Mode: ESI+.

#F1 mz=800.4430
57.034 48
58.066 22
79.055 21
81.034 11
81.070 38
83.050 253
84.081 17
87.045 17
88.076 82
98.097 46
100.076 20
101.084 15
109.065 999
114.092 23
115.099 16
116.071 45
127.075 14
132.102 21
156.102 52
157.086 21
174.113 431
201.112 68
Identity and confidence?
The ion is C40H66NO15+. Likely class: Carboxylic acids and derivatives. (p = 1.00). Retention 345 s.
Assigned peaks: 201.112 = C10H17O4+; 174.113 = C8H16NO3+; 156.102 = C8H14NO2+; 116.071 = C5H10NO2+; 109.065 = C7H9O+; 98.097 = C6H12N+; 88.076 = C4H10NO+; 83.050 = C5H7O+; 57.034 = C3H5O+

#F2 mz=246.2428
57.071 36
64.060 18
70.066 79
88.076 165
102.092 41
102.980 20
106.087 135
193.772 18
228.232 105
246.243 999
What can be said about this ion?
The ion is C14H32NO2+. (p = 1.00). Retention 346 s.
Assigned peaks: 246.243 = C14H32NO2+ precursor; 228.232 = C14H30NO+ loss of H2O; 57.071 = C4H9+

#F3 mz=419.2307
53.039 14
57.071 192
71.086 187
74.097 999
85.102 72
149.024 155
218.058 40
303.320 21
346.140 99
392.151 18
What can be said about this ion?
No confident match or formula. Retention 347 s.

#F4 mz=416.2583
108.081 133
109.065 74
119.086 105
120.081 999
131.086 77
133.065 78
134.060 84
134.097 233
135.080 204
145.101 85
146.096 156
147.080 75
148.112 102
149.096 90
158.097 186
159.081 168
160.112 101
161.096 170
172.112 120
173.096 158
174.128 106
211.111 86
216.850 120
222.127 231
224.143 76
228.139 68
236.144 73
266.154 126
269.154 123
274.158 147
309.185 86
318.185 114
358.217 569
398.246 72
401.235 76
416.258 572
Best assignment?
The ion is C28H34NO2+. Likely class: Steroids and steroid derivatives. (p = 1.00). Retention 350 s.
Assigned peaks: 416.258 = C28H34NO2+ precursor; 358.217 = C25H28NO+ loss of C3H6O; 318.185 = C22H24NO+ loss of C6H10O; 309.185 = C21H25O2+; 269.154 = C18H21O2+; 266.154 = C18H20NO+; 236.144 = C17H18N+; 228.139 = C15H18NO+; 224.143 = C16H18N+; 222.127 = C16H16N+; 211.111 = C15H15O+; 174.128 = C12H16N+; 173.096 = C12H13O+; 172.112 = C12H14N+; 161.096 = C11H13O+; 160.112 = C11H14N+; 159.081 = C11H11O+; 158.097 = C11H12N+; 149.096 = C10H13O+; 148.112 = C10H14N+; 147.080 = C10H11O+; 146.096 = C10H12N+; 145.101 = C11H13+; 135.080 = C9H11O+; 134.097 = C9H12N+; 134.060 = C8H8NO+; 133.065 = C9H9O+; 131.086 = C10H11+; 120.081 = C8H10N+; 119.086 = C9H11+; 109.065 = C7H9O+; 108.081 = C7H10N+

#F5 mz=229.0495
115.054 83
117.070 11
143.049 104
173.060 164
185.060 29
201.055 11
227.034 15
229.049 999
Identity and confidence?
The ion is C13H9O4+. (p = 1.00). Retention 352 s.
Assigned peaks: 229.049 = C13H9O4+ precursor; 201.055 = C12H9O3+ loss of CO; 185.060 = C12H9O2+ loss of CO2; 173.060 = C11H9O2+ loss of C2O2; 143.049 = C10H7O+ loss of C3H2O3; 115.054 = C9H7+

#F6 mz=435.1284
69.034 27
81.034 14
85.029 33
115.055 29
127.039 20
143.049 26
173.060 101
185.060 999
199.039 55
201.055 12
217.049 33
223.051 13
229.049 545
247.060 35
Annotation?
The ion is C21H23O10+. (p = 0.93). Retention 352 s.
Assigned peaks: 229.049 = C13H9O4+; 199.039 = C12H7O3+; 185.060 = C12H9O2+; 173.060 = C11H9O2+

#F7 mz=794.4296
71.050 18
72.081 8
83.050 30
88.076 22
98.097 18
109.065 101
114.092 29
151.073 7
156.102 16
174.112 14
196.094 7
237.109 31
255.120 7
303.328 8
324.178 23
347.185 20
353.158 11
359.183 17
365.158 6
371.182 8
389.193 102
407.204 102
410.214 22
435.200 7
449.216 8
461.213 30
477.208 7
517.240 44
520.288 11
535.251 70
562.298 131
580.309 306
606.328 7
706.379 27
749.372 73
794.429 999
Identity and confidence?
Likely formula C39H65NO14 ([M+Na]+, ion C39H65NNaO14+). Likely class: Organooxygen compounds. (p = 0.99). Retention 353 s.
Possible structures for C39H65NO14 [M+Na]+ (probability): Leucomycin A5, CCCC(=O)OC1C(C)OC(OC2C(C)OC(OC3C(CC=O)CC(C)C(O)C=CC=CCC(C)OC(=O)CC(O)C3OC)C(O)C2N(C)C)CC1(C)O: 0.47; CCCC(=O)OC1(C)CC(OC2C(C)OC(OC3C(CC=O)CC(C)C(O)C=CC=CCC(C)OC(=O)CC(O)C3OC)C(O)C2N(C)C)OC(C)C1O: 0.03; COC1C(O)CC(=O)OC(C)CC=CC=CC(O)C(C)CC(CC=O)C1OC1OC(C)C(OC2CC(C)(O)C(OC(=O)C(C)C)C(C)O2)C(N(C)C)C1O (in silico): 0.03; something else: 0.47
Assigned peaks: 794.429 = C39H65NNaO14+ precursor; 749.372 = C37H58NaO14+ loss of C2H7N; 580.309 = C28H47NNaO10+; 562.298 = C28H45NNaO9+; 535.251 = C26H40NaO10+; 517.240 = C26H38NaO9+; 410.214 = C19H33NNaO7+; 407.204 = C20H32NaO7+; 389.193 = C20H30NaO6+; 359.183 = C19H28NaO5+; 347.185 = C20H27O5+; 324.178 = C15H27NNaO5+; 237.109 = C11H18NaO4+; 174.112 = C8H16NO3+; 156.102 = C8H14NO2+; 114.092 = C6H12NO+; 109.065 = C7H9O+; 98.097 = C6H12N+; 88.076 = C4H10NO+; 83.050 = C5H7O+; 71.050 = C4H7O+

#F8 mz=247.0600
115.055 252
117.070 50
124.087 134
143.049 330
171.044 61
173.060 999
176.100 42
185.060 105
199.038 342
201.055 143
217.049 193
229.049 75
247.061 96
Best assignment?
Likely formula C13H10O5 ([M+H]+, ion C13H11O5+). (p = 0.93). Retention 353 s.
Possible structures for C13H10O5 [M+H]+ (probability): O=C1OCC2C(=O)c3cc4c(cc3CC12)OCO4: 0.41; O=C1OCC2C3OC(c4cc5c(cc43)OCO5)C12: 0.14; O=C1OCCC12Cc1cc3c(cc1C2=O)OCO3: 0.03; something else: 0.42
Assigned peaks: 247.061 = C13H11O5+ precursor; 229.049 = C13H9O4+ loss of H2O; 217.049 = C12H9O4+ loss of CH2O; 201.055 = C12H9O3+ loss of CH2O2; 199.038 = C12H7O3+ loss of CH4O2; 185.060 = C12H9O2+ loss of CH2O3; 173.060 = C11H9O2+ loss of C2H2O3; 171.044 = C11H7O2+ loss of C2H4O3; 143.049 = C10H7O+; 117.070 = C9H9+; 115.055 = C9H7+

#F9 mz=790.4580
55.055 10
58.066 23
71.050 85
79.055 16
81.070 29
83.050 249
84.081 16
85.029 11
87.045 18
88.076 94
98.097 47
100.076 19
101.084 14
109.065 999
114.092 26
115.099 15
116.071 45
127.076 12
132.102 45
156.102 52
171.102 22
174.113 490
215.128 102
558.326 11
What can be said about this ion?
The ion is C39H68NO15+. Likely class: Fatty Acyls. (p = 0.99). Retention 354 s.
Assigned peaks: 215.128 = C11H19O4+; 174.113 = C8H16NO3+; 156.102 = C8H14NO2+; 132.102 = C6H14NO2+; 116.071 = C5H10NO2+; 109.065 = C7H9O+; 98.097 = C6H12N+; 88.076 = C4H10NO+; 83.050 = C5H7O+; 71.050 = C4H7O+

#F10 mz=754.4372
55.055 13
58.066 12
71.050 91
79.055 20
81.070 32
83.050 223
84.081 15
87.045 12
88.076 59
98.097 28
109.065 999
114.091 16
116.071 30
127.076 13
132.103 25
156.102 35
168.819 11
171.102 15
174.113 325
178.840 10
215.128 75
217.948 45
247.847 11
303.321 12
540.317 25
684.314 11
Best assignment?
The ion is C39H64NO13+. (p = 0.98). Retention 355 s.
Assigned peaks: 215.128 = C11H19O4+; 174.113 = C8H16NO3+; 109.065 = C7H9O+; 88.076 = C4H10NO+; 83.050 = C5H7O+; 71.050 = C4H7O+

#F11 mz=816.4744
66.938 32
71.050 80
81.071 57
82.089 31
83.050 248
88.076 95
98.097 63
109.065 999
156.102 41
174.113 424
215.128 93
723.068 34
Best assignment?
Likely formula C41H69NO15 ([M+H]+, ion C41H70NO15+). Likely class: Carboxylic acids and derivatives. (p = 0.99). Retention 358 s.
Possible structures for C41H69NO15 [M+H]+ (probability): CCCC(=O)OC1C(C)OC(OC2C(C)OC(OC3C(CCO)CC(C)C(O)C=CC=CCC(C)OC(=O)CC(OC(C)=O)C3OC)C(O)C2N(C)C)CC1(C)O (in silico): 0.15; something else: 0.85
Assigned peaks: 215.128 = C11H19O4+; 174.113 = C8H16NO3+; 156.102 = C8H14NO2+; 109.065 = C7H9O+; 98.097 = C6H12N+; 88.076 = C4H10NO+; 83.050 = C5H7O+; 81.071 = C6H9+; 71.050 = C4H7O+

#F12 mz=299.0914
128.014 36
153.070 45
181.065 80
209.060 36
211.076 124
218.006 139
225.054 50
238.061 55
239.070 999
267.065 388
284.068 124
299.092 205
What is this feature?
Likely formula C17H14O5 ([M+H]+, ion C17H15O5+). (p = 0.72). Retention 366 s.
Assigned peaks: 299.092 = C17H15O5+ precursor; 284.068 = C16H12O5+•; 267.065 = C16H11O4+ loss of CH4O; 239.070 = C15H11O3+ loss of C2H4O2; 225.054 = C14H9O3+ loss of C3H6O2; 211.076 = C14H11O2+ loss of C3H4O3; 181.065 = C13H9O+; 153.070 = C12H9+

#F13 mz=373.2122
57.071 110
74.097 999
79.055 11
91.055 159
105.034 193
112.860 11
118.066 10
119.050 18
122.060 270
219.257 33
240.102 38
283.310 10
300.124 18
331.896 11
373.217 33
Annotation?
Ion formula probably C21H29N2O4+. (p = 0.60). Retention 376 s.
Assigned peaks: 122.060 = C7H8NO+; 105.034 = C7H5O+; 91.055 = C7H7+; 74.097 = C4H12N+; 57.071 = C4H9+

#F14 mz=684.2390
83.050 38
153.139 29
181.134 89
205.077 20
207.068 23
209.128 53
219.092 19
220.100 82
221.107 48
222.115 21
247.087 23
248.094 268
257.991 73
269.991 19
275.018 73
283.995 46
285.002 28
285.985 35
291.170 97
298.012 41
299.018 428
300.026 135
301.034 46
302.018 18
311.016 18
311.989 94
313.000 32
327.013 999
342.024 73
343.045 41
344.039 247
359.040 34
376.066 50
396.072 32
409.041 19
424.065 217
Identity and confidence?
Likely formula C33H42BrN5O6 ([M+H]+, ion C33H43BrN5O6+). Likely class: Ergoline and derivatives. (p = 0.92). Retention 382 s.
Assigned peaks: 424.065 = C21H19BrN3O2+; 376.066 = C17H19BrN3O2+; 344.039 = C16H15BrN3O+; 343.045 = C17H16BrN2O+; 342.024 = C16H13BrN3O+; 327.013 = C16H12BrN2O+; 301.034 = C15H14BrN2+; 299.018 = C15H12BrN2+; 291.170 = C16H23N2O3+; 275.018 = C13H12BrN2+; 257.991 = C13H9BrN+; 248.094 = C16H12N2O+•; 221.107 = C15H13N2+; 209.128 = C11H17N2O2+; 181.134 = C10H17N2O+

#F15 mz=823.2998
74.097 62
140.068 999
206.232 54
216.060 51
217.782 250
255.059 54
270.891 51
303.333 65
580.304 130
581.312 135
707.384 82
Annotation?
Unknown. Retention 383 s.

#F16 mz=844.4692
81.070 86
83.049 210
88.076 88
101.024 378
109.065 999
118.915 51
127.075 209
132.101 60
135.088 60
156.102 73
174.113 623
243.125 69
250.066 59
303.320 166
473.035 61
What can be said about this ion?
Likely formula C42H69NO16 ([M+H]+, ion C42H70NO16+). (p = 0.97). Retention 387 s.
Assigned peaks: 174.113 = C8H16NO3+; 156.102 = C8H14NO2+; 127.075 = C7H11O2+; 109.065 = C7H9O+; 101.024 = C4H5O3+; 88.076 = C4H10NO+; 83.049 = C5H7O+; 81.070 = C6H9+

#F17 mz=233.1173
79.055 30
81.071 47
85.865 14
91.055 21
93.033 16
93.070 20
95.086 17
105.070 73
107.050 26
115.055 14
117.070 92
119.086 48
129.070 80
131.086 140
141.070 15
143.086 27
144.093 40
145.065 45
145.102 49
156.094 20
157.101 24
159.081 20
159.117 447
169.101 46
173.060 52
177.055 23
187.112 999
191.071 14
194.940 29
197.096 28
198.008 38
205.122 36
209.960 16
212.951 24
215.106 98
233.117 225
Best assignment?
The ion is C14H17O3+. (p = 1.00). Retention 390 s.
Possible structures (probability): fraxinellone, CC1=C2C(=O)OC(c3ccoc3)C2(C)CCC1 as [M+H]+: 0.12; orobanchol ABC-rings, CC1(C)CCCC2=C1C1OC(=O)C(=CO)C1C2O as [M+H-H2O]+: 0.05; something else: 0.83
Assigned peaks: 233.117 = C14H17O3+ precursor; 215.106 = C14H15O2+ loss of H2O; 187.112 = C13H15O+ loss of CH2O2; 173.060 = C11H9O2+ loss of C3H8O; 169.101 = C13H13+ loss of CH2O2 + H2O; 159.117 = C12H15+ loss of C2H2O3; 145.102 = C11H13+ loss of C3H4O3; 145.065 = C10H9O+ loss of C4H8O2; 131.086 = C10H11+; 129.070 = C10H9+; 119.086 = C9H11+; 117.070 = C9H9+; 105.070 = C8H9+; 81.071 = C6H9+

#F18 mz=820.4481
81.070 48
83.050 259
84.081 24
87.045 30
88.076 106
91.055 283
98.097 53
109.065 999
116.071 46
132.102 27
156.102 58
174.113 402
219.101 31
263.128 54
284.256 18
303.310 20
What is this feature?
The ion is C43H66NO14+. Likely class: Organooxygen compounds. (p = 0.93). Retention 392 s.
Assigned peaks: 263.128 = C15H19O4+; 174.113 = C8H16NO3+; 156.102 = C8H14NO2+; 116.071 = C5H10NO2+; 109.065 = C7H9O+; 98.097 = C6H12N+; 91.055 = C7H7+; 88.076 = C4H10NO+; 83.050 = C5H7O+; 81.070 = C6H9+

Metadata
Acquired on: Q Exactive HF
Preparation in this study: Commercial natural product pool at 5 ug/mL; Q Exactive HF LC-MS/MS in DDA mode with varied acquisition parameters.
Method: DDA, Top 10
Dose: 5 ug/mL
Material: commercial natural products pool
Dataset: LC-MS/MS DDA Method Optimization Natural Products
